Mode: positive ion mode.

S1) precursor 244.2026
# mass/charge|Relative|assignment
96.0808|6.5|C6H10N+ (C6H16N2O2 lost)
114.0913|77.4|C6H12NO+ (C6H14N2O lost)
131.1178|34.8|C6H15N2O+ (C6H11NO lost)
209.1653|3.3|C12H21N2O+ (H2O + NH3 lost)
226.1913|3.2|C12H24N3O+ (H2O lost)
227.1755|64.0|C12H23N2O2+ (NH3 lost)
244.2020|100.0|C12H26N3O2+ (precursor)
What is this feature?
Ion formula C12H26N3O2+; adduct and structure open. RT = 1.2 min

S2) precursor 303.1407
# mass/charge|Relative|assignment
114.0914|1.0|
157.0836|21.7|C6H14NaO3+ (C6H10O4 lost)
161.0961|0.9|C11H13O+ (CH11NaO6 lost)
187.1107|1.0|
193.0861|0.9|C11H13O3+ (CH11NaO4 lost)
197.0956|1.1|
243.1124|1.4|
257.1235|1.4|
259.1445|3.1|
268.0974|1.2|
285.0863|1.3|
285.1220|2.9|
285.1550|0.9|
303.1397|100.0|C12H24NaO7+ (precursor)
Identity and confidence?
C12H24NaO7+; most likely C12H24O7 as [M+Na]+. No structure assigned. Another ion of the same compound would help confirm this. RT = 2.6 min

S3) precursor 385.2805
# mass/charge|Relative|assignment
114.0913|100.0|C6H12NO+
131.1178|5.8|C6H15N2O+
226.1913|6.0|C12H24N3O+ (C7H13NO3 lost)
227.1754|13.1|C12H23N2O2+ (C7H14N2O2 lost)
228.1595|4.0|C12H22NO3+ (C7H15N3O lost)
244.2021|6.9|C12H26N3O2+ (C7H11NO2 lost)
255.1702|5.8|C13H23N2O3+ (C6H14N2O lost)
357.2862|9.8|C18H37N4O3+ (CO lost)
385.2812|21.0|C19H37N4O4+ (precursor)
Identity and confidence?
C19H37N4O4+; most likely C19H36N4O4 as [M+H]+. No structure assigned. Likely class: Carboxylic acids and derivatives. RT = 2.8 min.
Structure candidates for C19H36N4O4 [M+H]+, most likely first: 0.13 NC(=O)CCCCCNC(=O)CCCCCNC(=O)CCCCCNC=O (in silico) | 0.87 not listed

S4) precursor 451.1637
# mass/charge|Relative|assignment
267.1019|24.0|
269.1178|24.4|
271.1329|21.2|
299.1275|22.4|
323.1278|27.6|
327.1228|30.7|
341.1386|33.9|
369.1355|39.9|C19H18FN4O3+ (C2H2N4 lost)
373.1316|25.4|C19H14FN8+ (C2H6O3 lost)
387.1474|53.0|C20H16FN8+ (CH2O2 + H2O lost)
405.1584|24.1|C20H18FN8O+ (CH2O2 lost)
415.1404|43.9|C21H17N7O3+•
433.1544|84.0|C21H18FN8O2+ (H2O lost)
451.1656|100.0|C21H20FN8O3+ (precursor)
Best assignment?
C21H20FN8O3+ fits the precursor and fragments; [M+H]+ of C21H19FN8O3. Structure not assigned. RT = 3.1 min

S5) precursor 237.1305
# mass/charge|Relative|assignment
111.1167|26.8|C8H15+ (C6H6OS lost)
125.0054|13.3|C6H5OS+ (C8H16 lost)
139.0210|100.0|C7H7OS+ (C7H14 lost)
167.0524|17.1|C9H11OS+ (C5H10 lost)
237.1309|44.2|C14H21OS+ (precursor)
What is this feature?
Ion formula C14H21OS+; adduct and structure open. RT = 3.1 min

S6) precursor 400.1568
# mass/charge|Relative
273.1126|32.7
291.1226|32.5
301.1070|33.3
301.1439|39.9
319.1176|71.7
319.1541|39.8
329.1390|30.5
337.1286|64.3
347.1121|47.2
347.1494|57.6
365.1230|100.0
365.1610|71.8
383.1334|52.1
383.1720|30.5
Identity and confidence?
Unknown. RT = 3.4 min

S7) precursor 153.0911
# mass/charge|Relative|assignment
91.0542|4.4|C7H7+ (C2H6O2 lost)
93.0335|14.5|C6H5O+ (C3H8O lost)
93.0699|42.0|C7H9+ (C2H4O2 lost)
107.0855|4.9|C8H11+ (CH2O2 lost)
110.0363|6.4|
111.0441|100.0|C6H7O2+ (C3H6 lost)
111.0804|60.3|C7H11O+ (C2H2O lost)
125.0597|57.6|C7H9O2+ (C2H4 lost)
153.0909|8.3|C9H13O2+ (precursor)
Identity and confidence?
Ion formula C9H13O2+; adduct and structure open. RT = 3.4 min

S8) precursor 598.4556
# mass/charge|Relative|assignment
96.0807|8.9|C6H10N+
114.0914|28.5|C6H12NO+
209.1649|11.1|C12H21N2O+
227.1756|9.7|C12H23N2O2+
242.1753|12.1|C13H24NO3+
259.2017|6.4|C13H27N2O3+
322.2497|7.4|C18H32N3O2+
340.2590|5.0|C18H34N3O3+
355.2590|5.9|C19H35N2O4+
372.2861|8.1|C19H38N3O4+
453.3444|3.6|C24H45N4O4+ (C7H15NO2 lost)
485.3695|13.0|C25H49N4O5+ (C6H11NO lost)
580.4412|4.7|C31H58N5O5+ (H2O lost)
598.4539|100.0|C31H60N5O6+ (precursor)
Best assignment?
C31H60N5O6+; most likely C31H59N5O6 as [M+H]+. No structure assigned. RT = 3.5 min.
Structure candidates for C31H59N5O6 [M+H]+, most likely first: 0.18 COC(=O)CCCCCNC(=O)CCCCCNC(=O)CCCCCNC(=O)CCCCCNC(=O)CCCCCN (in silico) | 0.82 not listed

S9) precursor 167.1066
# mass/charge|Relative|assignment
79.0544|10.2|C6H7+ (C4H8O2 lost)
81.0700|7.1|C6H9+ (C4H6O2 lost)
84.9597|22.2|
93.0698|13.8|C7H9+ (C3H6O2 lost)
102.9701|5.2|
105.0699|10.8|C8H9+ (C2H6O2 lost)
107.0855|100.0|C8H11+ (C2H4O2 lost)
109.0647|24.8|C7H9O+ (C3H6O lost)
111.0205|10.0|
121.1011|30.8|C9H13+ (CH2O2 lost)
131.0854|6.3|C10H11+ (2 H2O lost)
139.1117|4.8|C9H15O+ (CO lost)
149.0960|46.0|C10H13O+ (H2O lost)
167.1065|31.5|C10H15O2+ (precursor)
Identity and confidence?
Ion formula C10H15O2+; adduct and structure open. May be an in-source fragment. RT = 3.5 min

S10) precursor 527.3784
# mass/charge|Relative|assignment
96.0807|6.0|C6H10N+
114.0914|100.0|C6H12NO+
209.1647|8.9|C12H21N2O+
227.1751|9.4|C12H23N2O2+
228.1597|47.0|C12H22NO3+
245.1861|10.2|C12H25N2O3+
340.2601|9.9|C18H34N3O3+ (C9H17NO3 lost)
341.2429|29.1|C18H33N2O4+ (C9H18N2O2 lost)
358.2704|11.4|C18H36N3O4+ (C9H15NO2 lost)
396.2850|5.0|C21H38N3O4+ (C6H13NO2 lost)
453.3437|4.9|C24H45N4O4+ (C3H6O2 lost)
454.3259|11.4|C24H44N3O5+ (C3H7NO lost)
509.3672|8.8|
527.3802|46.7|C27H51N4O6+ (precursor)
Identity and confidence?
C27H51N4O6+; most likely C27H50N4O6 as [M+H]+. No structure assigned. RT = 3.6 min.
Structure candidates for C27H50N4O6 [M+H]+, most likely first: 0.22 CCC(=O)NCCCCCC(=O)NCCCCCC(=O)NCCCCCC(=O)NCCCCCC(=O)O (in silico) | 0.78 not listed

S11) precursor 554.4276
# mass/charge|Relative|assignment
114.0914|100.0|C6H12NO+
209.1649|9.2|C12H21N2O+
226.1916|6.9|C12H24N3O+
227.1755|25.5|C12H23N2O2+
228.1595|21.6|C12H22NO3+
244.2020|8.6|C12H26N3O2+
339.2754|7.6|C18H35N4O2+
340.2596|13.9|C18H34N3O3+
341.2436|14.9|C18H33N2O4+
357.2862|8.7|C18H37N4O3+ (C11H19NO2 lost)
452.3601|6.1|C24H46N5O3+ (C5H10O2 lost)
453.3435|8.4|C24H45N4O4+ (C5H11NO lost)
454.3275|6.1|C24H44N3O5+ (C5H12N2 lost)
554.4277|46.1|C29H56N5O5+ (precursor)
Best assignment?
C29H56N5O5+; most likely C29H55N5O5 as [M+H]+. No structure assigned. RT = 3.8 min

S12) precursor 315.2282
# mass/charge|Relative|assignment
114.0914|100.0|C6H12NO+
129.0910|5.3|C7H13O2+ (C9H18N2O2 lost)
146.1176|11.4|C7H16NO2+ (C9H15NO2 lost)
242.1751|14.3|C13H24NO3+ (C3H7NO lost)
259.2017|5.3|C13H27N2O3+ (C3H4O lost)
315.2284|17.1|C16H31N2O4+ (precursor)
Identity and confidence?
C16H31N2O4+; most likely C16H30N2O4 as [M+H]+. No structure assigned. Likely class: Fatty Acyls. RT = 3.8 min.
Structure candidates for C16H30N2O4 [M+H]+, most likely first: 0.13 CCC(=O)NCCCCCC(=O)NCCCCCC(=O)OC (in silico) | 0.87 not listed

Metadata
Source given for the study: environmental samples
Instrument: Q Exactive
Preparation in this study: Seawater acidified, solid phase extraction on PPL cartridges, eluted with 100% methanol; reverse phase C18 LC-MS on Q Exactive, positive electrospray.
Extract: solid phase extraction (PPL), methanol
Method: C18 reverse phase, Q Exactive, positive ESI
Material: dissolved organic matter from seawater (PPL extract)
Dataset: Lab ETNP 2017 and 2018
